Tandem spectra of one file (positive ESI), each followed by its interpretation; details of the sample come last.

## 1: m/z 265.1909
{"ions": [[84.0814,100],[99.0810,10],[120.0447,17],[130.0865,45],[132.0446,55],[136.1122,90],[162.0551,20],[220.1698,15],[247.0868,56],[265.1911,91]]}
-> Assigned ions: 136.1122 C9H14N+, 84.0814 C5H10N+. Composition C15H25N2O2+; not identified further. tR 109 s.

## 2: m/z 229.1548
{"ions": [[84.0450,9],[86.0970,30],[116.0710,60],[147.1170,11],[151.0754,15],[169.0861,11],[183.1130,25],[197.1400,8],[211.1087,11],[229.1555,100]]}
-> Peaks explained: 183.1130 C9H15N2O2+, 151.0754 C9H11O2+, 116.0710 C5H10NO2+, 86.0970 C5H12N+. C11H21N2O3+; most likely C11H20N2O3 as [M+H]+. No structure assigned. tR 114 s.
Chance of each structure for C11H20N2O3 [M+H]+: Leucylproline, CC(C)CC(N)C(=O)N1CCCC1C(=O)O 0.07 | H-Ile-Pro-OH, CCC(C)C(N)C(=O)N1CCCC1C(=O)O 0.03 | something else 0.90

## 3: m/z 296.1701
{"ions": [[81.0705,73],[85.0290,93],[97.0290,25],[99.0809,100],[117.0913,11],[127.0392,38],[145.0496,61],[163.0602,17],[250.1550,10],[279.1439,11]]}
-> Peaks explained: 145.0496 C6H9O4+, 127.0392 C6H7O3+, 99.0809 C6H11O+, 97.0290 C5H5O2+, 85.0290 C4H5O2+, 81.0705 C6H9+. C12H26NO7+; most likely C12H22O7 as [M+NH4]+. No structure assigned. Likely class: Organooxygen compounds. tR 112 s.
Chance of each structure for C12H22O7 [M+NH4]+: OCC1OC(OC2CCCCC2O)C(O)C(O)C1O (in silico) 0.14 | OCC1OC(OC2CCC(O)CC2)C(O)C(O)C1O 0.10 | something else 0.76

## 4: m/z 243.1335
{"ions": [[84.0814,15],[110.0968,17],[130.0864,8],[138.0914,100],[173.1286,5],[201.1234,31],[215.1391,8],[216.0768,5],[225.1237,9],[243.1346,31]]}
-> Composition C11H19N2O4+; not identified further. Likely class: Carboxylic acids and derivatives. tR 113 s.
Chance of each structure: Naepl, CC(=O)NC(CCCCNC=CC=O)C(=O)O as [M+H]+ 0.28 | CC(=O)NC(CCCCNC(C)C(=O)O)C(=O)O as [M+H-H2O]+ 0.22 | something else 0.50

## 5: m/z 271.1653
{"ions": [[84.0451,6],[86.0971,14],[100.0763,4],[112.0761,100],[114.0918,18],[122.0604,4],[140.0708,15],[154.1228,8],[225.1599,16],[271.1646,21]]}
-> Fragment formulas: 225.1599 C12H21N2O2+, 114.0918 C6H12NO+, 112.0761 C6H10NO+, 86.0971 C5H12N+, 84.0451 C4H6NO+. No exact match. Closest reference: Pro-ile, CCC(C)C(NC(=O)C1CCCN1)C(=O)O ([M+H]+ 229.1547), shifted by +42.0106 (+C2H2O). Likely C13H22N2O4, observed as [M+H]+. Treat the relationship as a lead only. tR 109 s.

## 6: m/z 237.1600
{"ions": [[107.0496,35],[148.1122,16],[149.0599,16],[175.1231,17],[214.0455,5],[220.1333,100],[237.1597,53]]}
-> C13H21N2O2+; most likely C13H20N2O2 as [M+H]+. No structure assigned. tR 115 s.
Chance of each structure for C13H20N2O2 [M+H]+: N-(4-aminobutyl)-3-(2-hydroxyphenyl)propanamide, NCCCCNC(=O)CCc1ccccc1O 0.41 | N-(4-aminobutyl)-3-(4-hydroxyphenyl)propanimidic acid, NCCCCNC(=O)CCc1ccc(O)cc1 0.22 | something else 0.37

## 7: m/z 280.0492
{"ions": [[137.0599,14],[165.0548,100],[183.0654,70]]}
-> Unknown. tR 106 s.

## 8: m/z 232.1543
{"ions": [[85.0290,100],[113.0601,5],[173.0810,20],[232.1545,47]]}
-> Main product ions: 173.0810 C8H13O4+, 113.0601 C6H9O2+, 85.0290 C4H5O2+. acylcarnitine; CAR 4:0; C11H21NO4; [M+H]+. The spectrum gives chain length, not branching or attachment site. tR 110 s.

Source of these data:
Sample origin: Mus musculus
Instrument: Q Exactive
Preparation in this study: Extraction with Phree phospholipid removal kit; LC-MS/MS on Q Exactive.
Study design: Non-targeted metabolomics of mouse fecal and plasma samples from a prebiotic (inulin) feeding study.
Treatment: inulin prebiotic
Extract: Phree phospholipid removal kit
Dataset: Plasma and Fecal Samples
